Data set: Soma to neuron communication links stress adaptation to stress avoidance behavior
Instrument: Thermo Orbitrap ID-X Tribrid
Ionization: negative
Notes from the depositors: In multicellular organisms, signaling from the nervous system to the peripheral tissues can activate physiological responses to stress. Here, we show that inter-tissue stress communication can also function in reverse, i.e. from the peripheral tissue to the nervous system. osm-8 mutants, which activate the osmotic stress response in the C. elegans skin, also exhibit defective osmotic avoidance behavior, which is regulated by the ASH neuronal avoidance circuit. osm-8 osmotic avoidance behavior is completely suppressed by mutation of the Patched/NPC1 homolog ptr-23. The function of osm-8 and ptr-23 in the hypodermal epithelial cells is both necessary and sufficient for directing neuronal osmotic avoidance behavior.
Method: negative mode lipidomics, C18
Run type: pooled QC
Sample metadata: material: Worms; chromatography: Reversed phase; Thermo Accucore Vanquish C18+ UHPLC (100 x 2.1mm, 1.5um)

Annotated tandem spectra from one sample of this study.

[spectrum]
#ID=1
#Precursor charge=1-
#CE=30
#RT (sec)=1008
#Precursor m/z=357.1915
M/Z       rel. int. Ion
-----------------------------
143.071   346       C7H11O3-
117.969   325
87.009    459       C3H3O3-
59.014    999       C2H3O2-
ID: Ion formula C18H29O7-; adduct and structure open.

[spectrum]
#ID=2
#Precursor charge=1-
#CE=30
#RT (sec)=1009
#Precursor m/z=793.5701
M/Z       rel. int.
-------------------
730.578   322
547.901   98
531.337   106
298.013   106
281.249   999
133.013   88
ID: Not annotated.

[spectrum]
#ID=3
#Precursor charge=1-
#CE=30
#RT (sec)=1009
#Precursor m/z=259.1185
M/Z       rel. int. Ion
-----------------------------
259.119   858       precursor
230.171   175
139.870   191
91.861    165
87.009    999       C3H3O3-
73.030    187       C3H5O2-
59.014    350       C2H3O2-
57.035    256       C3H5O-
ID: Ion formula C12H19O6-; adduct and structure open.

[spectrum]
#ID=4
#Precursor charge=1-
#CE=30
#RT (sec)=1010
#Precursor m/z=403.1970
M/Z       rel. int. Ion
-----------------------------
285.830   225
139.137   207
138.106   180
113.061   269       C6H9O2-
104.089   181
97.067    251       C6H9O-
61.960    176
59.014    999       C2H3O2-
57.035    240       C3H5O-
ID: Ion formula C19H31O9-; adduct and structure open.

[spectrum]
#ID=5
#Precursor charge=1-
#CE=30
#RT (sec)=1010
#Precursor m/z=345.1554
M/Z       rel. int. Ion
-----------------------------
345.156   401       precursor
262.260   164
201.199   188
157.091   175
97.066    228       C6H9O-
87.009    221       C3H3O3-
73.030    160       C3H5O2-
59.014    999       C2H3O2-
57.035    187       C3H5O-
ID: Ion formula probably C16H25O8-.

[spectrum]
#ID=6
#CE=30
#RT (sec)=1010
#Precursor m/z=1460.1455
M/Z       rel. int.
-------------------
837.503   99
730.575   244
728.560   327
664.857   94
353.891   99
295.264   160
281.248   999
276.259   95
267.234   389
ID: Unassigned.

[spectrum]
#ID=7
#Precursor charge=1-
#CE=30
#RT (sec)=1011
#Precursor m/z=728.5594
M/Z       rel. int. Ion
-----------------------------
728.561   179       precursor
478.330   66        C24H49NO6P-
464.315   74        C23H47NO6P-
460.320   34
446.305   35
295.264   139       C19H35O2-
282.252   55
281.249   999       C18H33O2-
268.236   41
267.233   807       C17H31O2-
140.012   30
ID: Ion formula C41H79NO7P-; adduct and structure open. Class: Glycerophospholipids.

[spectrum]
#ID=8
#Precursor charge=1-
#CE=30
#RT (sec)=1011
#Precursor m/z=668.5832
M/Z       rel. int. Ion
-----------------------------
609.563   113
608.692   44
608.563   999       C38H74NO4- (C2H4O2 lost)
590.551   35
588.491   36
560.540   58        C37H70NO2-
443.768   35
398.365   39
380.353   82        C24H46NO2-
360.658   34
309.316   68        C21H41O-
270.246   37
240.234   36
ID: Ion formula C40H78NO6-; adduct and structure open.

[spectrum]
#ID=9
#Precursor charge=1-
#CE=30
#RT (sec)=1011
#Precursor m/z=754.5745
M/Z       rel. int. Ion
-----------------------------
553.381   103
358.174   87
309.272   431
308.268   833
307.264   662       C20H35O2-
295.264   220       C19H35O2-
293.248   105       C19H33O2-
281.249   999       C18H33O2-
240.187   106       C18H24-•
ID: Ion C43H81NO7P-, likely [M-H]- of C43H82NO7P; structure open. Class: Glycerophospholipids.

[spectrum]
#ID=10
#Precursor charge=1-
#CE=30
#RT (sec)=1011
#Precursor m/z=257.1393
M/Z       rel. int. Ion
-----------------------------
257.140   999       precursor
155.072   275       C8H11O3-
153.092   332       C9H13O2-
125.897   233
124.084   232
87.009    408       C3H3O3-
59.014    468       C2H3O2-
ID: Ion formula C13H21O5-; adduct and structure open.

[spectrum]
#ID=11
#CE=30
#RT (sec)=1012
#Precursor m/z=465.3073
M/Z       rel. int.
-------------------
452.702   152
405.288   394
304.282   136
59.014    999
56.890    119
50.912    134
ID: No annotation.

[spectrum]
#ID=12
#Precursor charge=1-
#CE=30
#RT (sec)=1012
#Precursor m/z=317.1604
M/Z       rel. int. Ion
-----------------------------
317.160   421       precursor
120.078   159
113.061   209       C6H9O2-
102.024   187
99.045    593       C5H7O2-
95.050    199       C6H7O-
87.009    396       C3H3O3-
77.989    214
59.014    999       C2H3O2-
57.035    278       C3H5O-
ID: Ion formula C15H25O7-; adduct and structure open.

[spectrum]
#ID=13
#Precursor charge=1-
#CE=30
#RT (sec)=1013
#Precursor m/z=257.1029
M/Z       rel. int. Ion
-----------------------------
257.104   999       precursor
153.092   623       C9H13O2-
87.009    839       C3H3O3-
59.014    674       C2H3O2-
ID: Ion formula C12H17O6-; adduct and structure open.

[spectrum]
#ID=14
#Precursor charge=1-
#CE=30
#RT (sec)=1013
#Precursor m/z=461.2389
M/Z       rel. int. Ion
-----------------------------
393.938   129
382.724   152
263.114   123       C11H19O7-
113.061   285       C6H9O2-
110.846   137
97.066    175       C6H9O-
87.009    127       C3H3O3-
85.064    115
59.014    999       C2H3O2-
57.035    169       C3H5O-
ID: Ion formula probably C22H37O10-.

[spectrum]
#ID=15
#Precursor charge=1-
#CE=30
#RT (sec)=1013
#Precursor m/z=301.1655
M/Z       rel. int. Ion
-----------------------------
301.166   347       precursor
121.029   276       C7H5O2-
87.009    285       C3H3O3-
59.014    999       C2H3O2-
57.035    213       C3H5O-
51.067    228
ID: Ion formula C15H25O6-; adduct and structure open.

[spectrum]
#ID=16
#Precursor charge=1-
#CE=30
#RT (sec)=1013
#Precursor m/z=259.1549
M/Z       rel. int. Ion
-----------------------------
259.155   457       precursor
143.072   318       C7H11O3-
131.944   173
99.045    243       C5H7O2-
87.009    999       C3H3O3-
73.951    189
73.029    192       C3H5O2-
59.014    667       C2H3O2-
57.035    310       C3H5O-
ID: Ion formula C13H23O5-; adduct and structure open.

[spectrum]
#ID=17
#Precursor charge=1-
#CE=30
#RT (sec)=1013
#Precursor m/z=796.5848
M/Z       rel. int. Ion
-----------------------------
796.587   71        precursor
536.371   44        C27H55NO7P-
339.326   378       C22H43O2-
278.221   57
277.217   999       C18H29O2-
140.012   49        C2H7NO4P-
ID: Head-group and chain ions give phosphatidylethanolamine: PE 18:3_22:0, C45H84NO8P, [M-H]-.

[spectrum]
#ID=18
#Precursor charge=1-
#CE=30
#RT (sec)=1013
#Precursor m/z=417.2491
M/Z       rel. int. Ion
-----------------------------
276.137   96
234.223   109
143.071   179       C7H11O3-
87.009    156       C3H3O3-
59.014    999       C2H3O2-
ID: Ion formula C21H37O8-; adduct and structure open.

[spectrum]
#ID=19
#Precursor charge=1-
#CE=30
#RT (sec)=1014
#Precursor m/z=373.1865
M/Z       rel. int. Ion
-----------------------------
373.186   199       precursor
143.072   223
87.009    228       C3H3O3-
81.920    161
77.887    146
59.014    999       C2H3O2-
ID: Ion formula C18H29O8-; adduct and structure open.

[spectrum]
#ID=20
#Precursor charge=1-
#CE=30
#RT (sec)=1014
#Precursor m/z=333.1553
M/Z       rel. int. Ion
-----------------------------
295.798   225
113.061   400       C6H9O2-
109.929   242
87.009    486       C3H3O3-
59.014    999       C2H3O2-
ID: Ion formula probably C15H25O8-.

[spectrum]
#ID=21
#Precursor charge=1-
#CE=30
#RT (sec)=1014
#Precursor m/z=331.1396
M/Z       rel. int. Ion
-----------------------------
294.257   80
271.119   166       C13H19O6- (C2H4O2 lost)
195.177   87
143.070   105
87.009    140       C3H3O3-
59.014    999       C2H3O2-
ID: Ion formula C15H23O8-; adduct and structure open.

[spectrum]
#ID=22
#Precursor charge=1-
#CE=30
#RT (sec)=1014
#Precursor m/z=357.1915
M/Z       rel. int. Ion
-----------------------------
238.881   262
152.948   269
143.071   409       C7H11O3-
87.009    520       C3H3O3-
59.014    999       C2H3O2-
ID: Ion formula C18H29O7-; adduct and structure open.

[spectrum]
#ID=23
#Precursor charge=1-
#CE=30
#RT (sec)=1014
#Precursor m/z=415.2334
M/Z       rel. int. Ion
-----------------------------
380.716   136
305.940   162
288.877   163
143.071   331       C7H11O3-
87.009    163       C3H3O3-
59.014    999       C2H3O2-
ID: Ion formula C21H35O8-; adduct and structure open.

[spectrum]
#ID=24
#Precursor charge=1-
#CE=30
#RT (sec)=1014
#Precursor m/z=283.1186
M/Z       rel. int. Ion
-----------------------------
99.045    719       C5H7O2-
83.050    999       C5H7O-
ID: Ion formula C14H19O6-; adduct and structure open.

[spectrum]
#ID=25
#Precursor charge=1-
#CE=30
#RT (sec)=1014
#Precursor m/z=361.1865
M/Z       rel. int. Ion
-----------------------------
234.211   173
174.069   186       C11H10O2-•
145.051   158       C6H9O4-
113.061   241       C6H9O2-
97.066    255       C6H9O-
93.922    171
75.879    157
59.014    999       C2H3O2-
ID: Ion formula C17H29O8-; adduct and structure open.

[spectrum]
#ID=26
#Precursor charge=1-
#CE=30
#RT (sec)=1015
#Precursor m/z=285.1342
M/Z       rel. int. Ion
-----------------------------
206.823   208
189.199   199
121.030   350       C7H5O2-
59.014    999       C2H3O2-
ID: Ion formula C14H21O6-; adduct and structure open.

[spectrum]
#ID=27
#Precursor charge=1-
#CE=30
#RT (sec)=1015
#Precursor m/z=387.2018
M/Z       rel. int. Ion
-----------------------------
387.202   285       precursor
268.735   161
151.861   156
143.072   154       C7H11O3-
106.885   150
97.066    162       C6H9O-
92.882    143
87.009    189       C3H3O3-
59.014    999       C2H3O2-
ID: Ion formula C19H31O8-; adduct and structure open.

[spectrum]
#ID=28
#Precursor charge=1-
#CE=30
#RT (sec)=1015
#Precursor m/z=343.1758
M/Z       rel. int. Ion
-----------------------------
248.212   263
95.938    227
87.009    452       C3H3O3-
59.014    999       C2H3O2-
ID: Ion formula C17H27O7-; adduct and structure open.

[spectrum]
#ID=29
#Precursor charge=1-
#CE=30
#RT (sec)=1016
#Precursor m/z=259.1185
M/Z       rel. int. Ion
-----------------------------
259.119   999       precursor
207.793   165
143.071   239       C7H11O3-
87.009    895       C3H3O3-
73.029    206       C3H5O2-
59.014    654       C2H3O2-
57.035    279       C3H5O-
ID: Ion formula C12H19O6-; adduct and structure open.

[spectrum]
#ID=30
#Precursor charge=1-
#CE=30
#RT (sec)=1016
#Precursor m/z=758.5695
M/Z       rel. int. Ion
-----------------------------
366.776   71
311.295   359       C20H39O2-
308.265   81
296.269   219
295.264   589       C19H35O2-
283.266   186
281.250   82
267.233   999       C17H31O2-
239.203   97
207.229   53
185.891   61
140.012   91        C2H7NO4P-
92.976    58
84.104    60
ID: Lipid: PE 17:1_20:0 (C42H82NO8P, [M-H]-).

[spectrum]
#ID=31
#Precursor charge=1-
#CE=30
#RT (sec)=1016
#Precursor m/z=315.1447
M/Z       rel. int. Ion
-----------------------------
315.144   250       precursor
171.817   126
167.021   126
113.061   139       C6H9O2-
99.046    129       C5H7O2-
87.082    127       C5H11O-
87.009    224       C3H3O3-
59.014    999       C2H3O2-
ID: Ion formula probably C15H23O7-.

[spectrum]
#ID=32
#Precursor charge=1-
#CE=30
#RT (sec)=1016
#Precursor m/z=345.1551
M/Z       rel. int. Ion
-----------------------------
345.156   300       precursor
190.816   146
113.061   193       C6H9O2-
87.009    258       C3H3O3-
59.014    999       C2H3O2-
ID: Ion formula C16H25O8-; adduct and structure open.

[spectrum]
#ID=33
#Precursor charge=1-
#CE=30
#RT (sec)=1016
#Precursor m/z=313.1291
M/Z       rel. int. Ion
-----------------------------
313.127   234       precursor
295.228   239
255.199   232
91.022    470
87.009    249       C3H3O3-
59.014    999       C2H3O2-
ID: Ion formula C15H21O7-; adduct and structure open. This ion alone may not settle the call.
